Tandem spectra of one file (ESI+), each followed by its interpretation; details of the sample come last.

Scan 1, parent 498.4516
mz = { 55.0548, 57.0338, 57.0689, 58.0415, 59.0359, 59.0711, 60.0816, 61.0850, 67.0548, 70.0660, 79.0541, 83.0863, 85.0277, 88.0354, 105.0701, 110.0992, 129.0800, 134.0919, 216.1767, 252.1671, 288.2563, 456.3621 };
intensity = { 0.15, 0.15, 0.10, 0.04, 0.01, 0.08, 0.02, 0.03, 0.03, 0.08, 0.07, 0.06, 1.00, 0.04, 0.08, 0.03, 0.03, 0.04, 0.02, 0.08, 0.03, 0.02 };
ann = ["C4H7+", "C3H5O+", "C4H9+", "", "", "", "", "", "", "C4H8N+", "C6H7+", "C6H11+", "C4H5O2+", "", "C8H9+", "", "", "", "", "", "", ""]
Which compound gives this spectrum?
Ion formula C30H60NO4+; adduct and structure open. Class: Fatty Acyls. Observed at 7.0 min.

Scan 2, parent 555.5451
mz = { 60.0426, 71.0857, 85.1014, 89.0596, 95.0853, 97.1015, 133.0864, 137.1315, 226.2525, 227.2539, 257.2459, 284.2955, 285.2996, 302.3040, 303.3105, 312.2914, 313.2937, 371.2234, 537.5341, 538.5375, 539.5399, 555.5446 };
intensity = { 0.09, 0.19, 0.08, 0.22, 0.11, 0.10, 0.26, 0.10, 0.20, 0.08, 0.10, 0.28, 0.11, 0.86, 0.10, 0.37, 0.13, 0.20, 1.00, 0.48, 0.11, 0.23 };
ann = ["", "C5H11+", "C6H13+", "", "C7H11+", "C7H13+", "", "C10H17+", "C15H32N+", "", "C16H33O2+", "C18H38NO+", "", "C18H40NO2+", "", "", "", "", "C34H69N2O2+ (H2O lost)", "", "", "C34H71N2O3+ (precursor)"]
Identity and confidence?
C34H71N2O3+; most likely C34H70N2O3 as [M+H]+. No structure assigned. Observed at 7.0 min.

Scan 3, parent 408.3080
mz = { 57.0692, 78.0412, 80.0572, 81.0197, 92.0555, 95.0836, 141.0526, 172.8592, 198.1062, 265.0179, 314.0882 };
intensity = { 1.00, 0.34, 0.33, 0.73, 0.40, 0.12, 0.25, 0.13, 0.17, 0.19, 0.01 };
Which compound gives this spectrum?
Not annotated. Observed at 7.1 min.

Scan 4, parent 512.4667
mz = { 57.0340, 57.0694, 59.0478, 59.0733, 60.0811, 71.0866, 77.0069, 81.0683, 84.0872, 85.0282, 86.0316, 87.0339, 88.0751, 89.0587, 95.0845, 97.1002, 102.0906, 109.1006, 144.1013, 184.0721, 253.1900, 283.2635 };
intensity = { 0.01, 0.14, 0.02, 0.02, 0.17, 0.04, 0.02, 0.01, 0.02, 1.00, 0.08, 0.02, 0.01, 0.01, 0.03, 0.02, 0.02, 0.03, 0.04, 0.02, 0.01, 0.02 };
ann = ["", "C4H9+", "", "", "C3H10N+", "", "", "", "", "C4H5O2+", "", "", "", "", "", "", "", "", "C7H14NO2+", "", "", ""]
What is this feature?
Ion formula C31H62NO4+; adduct and structure open. Class: Fatty Acyls. Observed at 7.3 min.

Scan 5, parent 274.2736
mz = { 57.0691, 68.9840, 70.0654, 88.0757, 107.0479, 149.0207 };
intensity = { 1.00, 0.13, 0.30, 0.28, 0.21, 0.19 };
ann = ["C4H9+", "", "C4H8N+", "C4H10NO+", "", ""]
Which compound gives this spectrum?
Ion formula C16H36NO2+; adduct and structure open. Observed at 7.3 min.
Structure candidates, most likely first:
  Lauryldiethanolamine, CCCCCCCCCCCCN(CCO)CCO as [M+H]+ 21%
  2-[2-ethyldecyl(2-hydroxyethyl)amino]ethanol, CCCCCCCCC(CC)CN(CCO)CCO as [M+H]+ 5%
  Palmitic acid, CCCCCCCCCCCCCCCC(=O)O as [M+NH4]+ 4%
  not listed 70%

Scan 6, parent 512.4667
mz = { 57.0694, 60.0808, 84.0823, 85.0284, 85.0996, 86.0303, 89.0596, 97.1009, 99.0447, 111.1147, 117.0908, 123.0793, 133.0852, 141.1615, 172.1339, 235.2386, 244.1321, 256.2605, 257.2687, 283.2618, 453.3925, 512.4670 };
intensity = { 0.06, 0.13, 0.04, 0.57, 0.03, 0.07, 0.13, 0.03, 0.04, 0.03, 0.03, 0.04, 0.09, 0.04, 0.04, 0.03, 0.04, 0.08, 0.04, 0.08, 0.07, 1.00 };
ann = ["C4H9+", "C3H10N+", "", "C4H5O2+", "", "", "", "C7H13+", "C5H7O2+", "", "C6H13O2+", "", "", "", "C9H18NO2+", "", "", "", "", "C18H35O2+", "C28H53O4+ (C3H9N lost)", "C31H62NO4+ (precursor)"]
Identity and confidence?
[M+H]+ of CAR 24:0, C31H61NO4 (rule-based lipid annotation). Observed at 7.3 min.

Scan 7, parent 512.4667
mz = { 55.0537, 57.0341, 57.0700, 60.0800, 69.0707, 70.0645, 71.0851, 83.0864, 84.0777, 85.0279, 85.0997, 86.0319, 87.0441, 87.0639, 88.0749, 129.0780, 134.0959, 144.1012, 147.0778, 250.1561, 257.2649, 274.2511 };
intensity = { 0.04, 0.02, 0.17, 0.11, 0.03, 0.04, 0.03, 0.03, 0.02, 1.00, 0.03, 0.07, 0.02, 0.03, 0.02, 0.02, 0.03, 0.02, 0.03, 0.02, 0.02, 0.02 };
ann = ["C4H7+", "", "C4H9+", "C3H10N+", "", "C4H8N+", "", "", "", "C4H5O2+", "", "", "", "", "", "", "", "", "", "", "", ""]
Annotation?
Ion formula C31H62NO4+; adduct and structure open. Class: Fatty Acyls. Observed at 7.3 min.

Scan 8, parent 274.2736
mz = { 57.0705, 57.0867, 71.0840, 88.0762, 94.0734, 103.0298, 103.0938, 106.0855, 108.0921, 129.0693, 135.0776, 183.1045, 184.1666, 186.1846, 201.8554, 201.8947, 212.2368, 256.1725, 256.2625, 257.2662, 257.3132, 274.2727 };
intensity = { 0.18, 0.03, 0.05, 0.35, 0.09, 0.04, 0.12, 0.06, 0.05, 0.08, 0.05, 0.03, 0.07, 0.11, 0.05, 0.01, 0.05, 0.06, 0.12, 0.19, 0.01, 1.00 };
ann = ["C4H9+", "", "", "C4H10NO+", "", "", "", "C4H12NO2+", "", "", "", "", "", "C11H24NO+ (C5H12O lost)", "", "", "C14H30N+ (C2H6O2 lost)", "", "C16H34NO+ (H2O lost)", "", "", "C16H36NO2+ (precursor)"]
Which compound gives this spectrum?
C16H36NO2+; most likely C16H35NO2 as [M+H]+. No structure assigned. Observed at 7.6 min.
Structure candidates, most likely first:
  Lauryldiethanolamine, CCCCCCCCCCCCN(CCO)CCO as [M+H]+ 34%
  Palmitic acid, CCCCCCCCCCCCCCCC(=O)O as [M+NH4]+ 15%
  not listed 51%

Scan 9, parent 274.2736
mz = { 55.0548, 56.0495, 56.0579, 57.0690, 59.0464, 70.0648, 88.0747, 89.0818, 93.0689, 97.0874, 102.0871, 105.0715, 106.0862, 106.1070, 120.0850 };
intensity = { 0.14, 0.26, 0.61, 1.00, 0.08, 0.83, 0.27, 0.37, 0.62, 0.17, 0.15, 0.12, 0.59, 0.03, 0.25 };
ann = ["C4H7+", "C3H6N+", "", "C4H9+", "", "C4H8N+", "C4H10NO+", "", "C7H9+", "", "", "", "C4H12NO2+", "", ""]
What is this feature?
C16H36NO2+; most likely C16H35NO2 as [M+H]+. No structure assigned. Observed at 7.8 min.
Structure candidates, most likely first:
  Lauryldiethanolamine, CCCCCCCCCCCCN(CCO)CCO as [M+H]+ 43%
  Palmitic acid, CCCCCCCCCCCCCCCC(=O)O as [M+NH4]+ 12%
  not listed 45%

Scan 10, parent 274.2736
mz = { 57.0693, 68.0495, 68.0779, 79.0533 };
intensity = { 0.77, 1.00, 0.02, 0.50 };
ann = ["C4H9+", "C4H6N+", "", "C6H7+"]
Best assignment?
Ion formula C16H36NO2+; adduct and structure open. Observed at 8.0 min.

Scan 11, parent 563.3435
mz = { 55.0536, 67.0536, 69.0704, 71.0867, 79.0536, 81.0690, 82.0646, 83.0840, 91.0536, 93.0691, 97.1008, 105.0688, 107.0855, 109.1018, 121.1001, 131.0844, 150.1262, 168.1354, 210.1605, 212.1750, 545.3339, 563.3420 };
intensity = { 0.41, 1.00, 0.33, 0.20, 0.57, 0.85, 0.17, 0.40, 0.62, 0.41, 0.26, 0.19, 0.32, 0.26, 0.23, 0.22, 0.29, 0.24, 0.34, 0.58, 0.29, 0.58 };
ann = ["C4H7+", "C5H7+", "C5H9+", "", "C6H7+", "C6H9+", "C5H8N+", "", "C7H7+", "C7H9+", "C7H13+", "", "C8H11+", "C8H13+", "", "", "", "", "C11H20N3O+", "C11H22N3O+", "C28H40F3N8+ (H2O lost)", "C28H42F3N8O+ (precursor)"]
Annotation?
Best formula C28H41F3N8O as [M+H]+; not identified further. Observed at 8.0 min.

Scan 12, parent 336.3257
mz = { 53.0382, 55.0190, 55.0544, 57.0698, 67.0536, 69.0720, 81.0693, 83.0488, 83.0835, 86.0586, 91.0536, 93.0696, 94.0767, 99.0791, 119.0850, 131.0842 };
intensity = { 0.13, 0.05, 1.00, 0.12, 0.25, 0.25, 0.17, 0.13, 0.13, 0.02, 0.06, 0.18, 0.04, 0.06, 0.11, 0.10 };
ann = ["C4H5+", "", "C4H7+", "C4H9+", "C5H7+", "", "C6H9+", "C5H7O+", "", "", "C7H7+", "C7H9+", "", "", "C9H11+", ""]
Identity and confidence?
Ion formula C22H42NO+; adduct and structure open. Observed at 8.1 min.

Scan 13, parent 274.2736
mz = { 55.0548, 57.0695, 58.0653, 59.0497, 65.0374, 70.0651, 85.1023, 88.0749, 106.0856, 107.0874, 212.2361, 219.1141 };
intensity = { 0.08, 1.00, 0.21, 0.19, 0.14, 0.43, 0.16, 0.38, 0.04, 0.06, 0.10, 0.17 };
ann = ["C4H7+", "C4H9+", "C3H8N+", "C3H7O+", "", "C4H8N+", "", "C4H10NO+", "C4H12NO2+", "", "C14H30N+ (C2H6O2 lost)", ""]
Best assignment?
Ion formula C16H36NO2+; adduct and structure open. Observed at 8.1 min.
Structure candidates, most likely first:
  Lauryldiethanolamine, CCCCCCCCCCCCN(CCO)CCO as [M+H]+ 21%
  2-[2-ethyldecyl(2-hydroxyethyl)amino]ethanol, CCCCCCCCC(CC)CN(CCO)CCO as [M+H]+ 5%
  Palmitic acid, CCCCCCCCCCCCCCCC(=O)O as [M+NH4]+ 4%
  not listed 70%

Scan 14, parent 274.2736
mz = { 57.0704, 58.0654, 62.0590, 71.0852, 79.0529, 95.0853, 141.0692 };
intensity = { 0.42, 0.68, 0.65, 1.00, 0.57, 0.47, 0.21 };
ann = ["C4H9+", "C3H8N+", "", "C5H11+", "", "C7H11+", ""]
What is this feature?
Ion formula C16H36NO2+; adduct and structure open. Observed at 8.2 min.

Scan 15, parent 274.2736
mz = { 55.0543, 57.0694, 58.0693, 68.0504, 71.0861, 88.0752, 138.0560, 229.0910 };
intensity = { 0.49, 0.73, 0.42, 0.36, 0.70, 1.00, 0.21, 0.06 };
ann = ["C4H7+", "C4H9+", "", "C4H6N+", "C5H11+", "C4H10NO+", "", ""]
What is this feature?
Ion formula C16H36NO2+; adduct and structure open. Observed at 8.3 min.
Structure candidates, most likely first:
  Palmitic acid, CCCCCCCCCCCCCCCC(=O)O as [M+NH4]+ 30%
  Lauryldiethanolamine, CCCCCCCCCCCCN(CCO)CCO as [M+H]+ 9%
  not listed 61%

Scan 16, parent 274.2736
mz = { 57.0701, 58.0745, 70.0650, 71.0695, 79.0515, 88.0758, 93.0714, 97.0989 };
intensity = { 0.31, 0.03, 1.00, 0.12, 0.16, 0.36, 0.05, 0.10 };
ann = ["C4H9+", "", "", "", "", "", "", ""]
Best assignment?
Ion formula C16H36NO2+; adduct and structure open. Observed at 8.4 min.

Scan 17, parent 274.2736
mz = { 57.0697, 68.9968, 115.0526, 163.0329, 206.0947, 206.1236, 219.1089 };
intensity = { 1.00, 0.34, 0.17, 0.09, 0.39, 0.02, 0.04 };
ann = ["C4H9+", "", "", "", "", "", ""]
Which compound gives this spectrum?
Ion formula C16H36NO2+; adduct and structure open. Observed at 8.4 min.

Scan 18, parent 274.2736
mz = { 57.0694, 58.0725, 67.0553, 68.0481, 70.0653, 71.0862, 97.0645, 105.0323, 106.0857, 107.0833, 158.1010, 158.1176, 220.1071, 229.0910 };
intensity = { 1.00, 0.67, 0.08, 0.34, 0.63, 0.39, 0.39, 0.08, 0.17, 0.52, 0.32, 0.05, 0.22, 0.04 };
ann = ["C4H9+", "", "", "", "C4H8N+", "C5H11+", "C6H9O+", "", "C4H12NO2+", "", "", "", "", ""]
Identity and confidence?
C16H36NO2+; most likely C16H35NO2 as [M+H]+. No structure assigned. Class: Fatty Acyls. Observed at 8.5 min.
Structure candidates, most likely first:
  Lauryldiethanolamine, CCCCCCCCCCCCN(CCO)CCO as [M+H]+ 43%
  Methyl pentadecanoate, CCCCCCCCCCCCCCC(=O)OC as [M+NH4]+ 3%
  not listed 54%

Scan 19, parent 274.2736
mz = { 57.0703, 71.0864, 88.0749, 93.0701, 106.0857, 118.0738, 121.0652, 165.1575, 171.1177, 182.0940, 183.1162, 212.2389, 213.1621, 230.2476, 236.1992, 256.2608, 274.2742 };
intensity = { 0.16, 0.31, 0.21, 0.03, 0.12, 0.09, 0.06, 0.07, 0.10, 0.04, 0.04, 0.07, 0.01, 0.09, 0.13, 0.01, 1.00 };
ann = ["C4H9+", "C5H11+", "C4H10NO+", "C7H9+", "C4H12NO2+", "", "", "", "", "", "", "", "", "C14H32NO+ (C2H4O lost)", "", "", "C16H36NO2+ (precursor)"]
Identity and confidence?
C16H36NO2+; most likely C16H35NO2 as [M+H]+. No structure assigned. Observed at 8.6 min.
Structure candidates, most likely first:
  Lauryldiethanolamine, CCCCCCCCCCCCN(CCO)CCO as [M+H]+ 43%
  Palmitic acid, CCCCCCCCCCCCCCCC(=O)O as [M+NH4]+ 9%
  not listed 48%

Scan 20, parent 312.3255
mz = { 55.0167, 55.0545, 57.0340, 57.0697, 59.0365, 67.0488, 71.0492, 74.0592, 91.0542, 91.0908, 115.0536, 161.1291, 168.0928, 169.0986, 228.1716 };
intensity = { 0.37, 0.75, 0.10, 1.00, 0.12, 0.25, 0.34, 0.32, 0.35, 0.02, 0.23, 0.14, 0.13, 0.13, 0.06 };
ann = ["", "C4H7+", "C3H5O+", "C4H9+", "", "", "C4H7O+", "C3H8NO+", "", "", "", "", "", "", ""]
What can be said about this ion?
C20H42NO+; most likely C20H41NO as [M+H]+. No structure assigned. Observed at 8.7 min.
Structure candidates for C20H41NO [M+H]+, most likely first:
  Icosanamide, CCCCCCCCCCCCCCCCCCCC(N)=O 45%
  not listed 55%

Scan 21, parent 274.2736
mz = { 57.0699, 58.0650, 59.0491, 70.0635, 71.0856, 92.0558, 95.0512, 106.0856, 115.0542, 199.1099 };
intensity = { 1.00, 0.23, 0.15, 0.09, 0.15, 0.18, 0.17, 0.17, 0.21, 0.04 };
ann = ["C4H9+", "", "C3H7O+", "", "C5H11+", "", "", "", "", ""]
Annotation?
Ion formula C16H36NO2+; adduct and structure open. Observed at 8.7 min.

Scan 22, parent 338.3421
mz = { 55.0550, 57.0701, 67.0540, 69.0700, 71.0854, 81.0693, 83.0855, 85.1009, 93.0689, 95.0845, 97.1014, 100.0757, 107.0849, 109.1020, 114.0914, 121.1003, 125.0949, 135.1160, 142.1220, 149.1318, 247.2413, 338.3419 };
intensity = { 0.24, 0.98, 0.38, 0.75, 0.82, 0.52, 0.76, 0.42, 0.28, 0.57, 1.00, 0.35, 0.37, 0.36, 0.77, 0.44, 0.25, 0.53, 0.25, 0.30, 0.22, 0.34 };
ann = ["C4H7+", "C4H9+", "C5H7+", "C5H9+", "C5H11+", "C6H9+", "C6H11+", "C6H13+", "C7H9+", "", "C7H13+", "C5H10NO+", "C8H11+", "C8H13+", "C6H12NO+", "C9H13+", "", "C10H15+", "C8H16NO+", "C11H17+", "", "C22H44NO+ (precursor)"]
Identity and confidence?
Ion formula C22H44NO+; adduct and structure open. Observed at 8.7 min.

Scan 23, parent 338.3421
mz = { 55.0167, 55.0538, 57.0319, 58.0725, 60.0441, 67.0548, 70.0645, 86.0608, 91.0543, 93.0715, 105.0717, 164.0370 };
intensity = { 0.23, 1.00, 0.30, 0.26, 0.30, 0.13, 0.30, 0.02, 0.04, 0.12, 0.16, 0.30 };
ann = ["", "C4H7+", "", "", "C2H6NO+", "C5H7+", "C4H8N+", "", "C7H7+", "", "", ""]
Best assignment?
Ion formula C22H44NO+; adduct and structure open. Observed at 8.9 min.

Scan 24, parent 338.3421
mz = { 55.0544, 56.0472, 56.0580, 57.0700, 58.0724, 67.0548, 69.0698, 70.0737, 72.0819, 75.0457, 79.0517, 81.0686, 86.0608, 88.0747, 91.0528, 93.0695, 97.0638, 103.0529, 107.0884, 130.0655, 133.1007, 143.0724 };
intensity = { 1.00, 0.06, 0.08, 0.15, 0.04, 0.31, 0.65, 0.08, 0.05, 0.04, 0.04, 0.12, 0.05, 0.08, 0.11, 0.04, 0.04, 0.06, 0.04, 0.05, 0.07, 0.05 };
ann = ["C4H7+", "", "", "C4H9+", "", "C5H7+", "C5H9+", "", "", "", "", "", "C4H8NO+", "C4H10NO+", "", "C7H9+", "C6H9O+", "", "", "", "C10H13+", ""]
Which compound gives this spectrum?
Ion formula C22H44NO+; adduct and structure open. Observed at 9.0 min.

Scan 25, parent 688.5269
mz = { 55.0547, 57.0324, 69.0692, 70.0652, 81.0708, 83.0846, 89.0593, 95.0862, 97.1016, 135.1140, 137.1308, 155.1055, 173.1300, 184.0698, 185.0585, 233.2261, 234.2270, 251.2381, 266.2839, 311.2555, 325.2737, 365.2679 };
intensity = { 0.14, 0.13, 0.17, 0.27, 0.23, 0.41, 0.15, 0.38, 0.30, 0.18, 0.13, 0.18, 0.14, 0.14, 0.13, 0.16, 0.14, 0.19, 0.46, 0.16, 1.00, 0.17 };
ann = ["C4H7+", "", "C5H9+", "C4H8N+", "C6H9+", "C6H11+", "", "C7H11+", "C7H13+", "", "", "", "", "", "C12H9O2+", "C17H29+", "", "C17H31O+", "C18H36N+", "", "C20H37O3+", "C22H37O4+"]
Which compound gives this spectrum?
Ion formula C38H75NO7P+; adduct and structure open. Class: Glycerophospholipids. Observed at 9.0 min.

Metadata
Organism or sample type: Tunicata
Mass spectrometer: 6545 Q-TOF LC/MS
Preparation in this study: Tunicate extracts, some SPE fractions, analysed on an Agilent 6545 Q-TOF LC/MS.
Material: tunicate
Method: Agilent 6545 Q-TOF LC/MS
Dataset: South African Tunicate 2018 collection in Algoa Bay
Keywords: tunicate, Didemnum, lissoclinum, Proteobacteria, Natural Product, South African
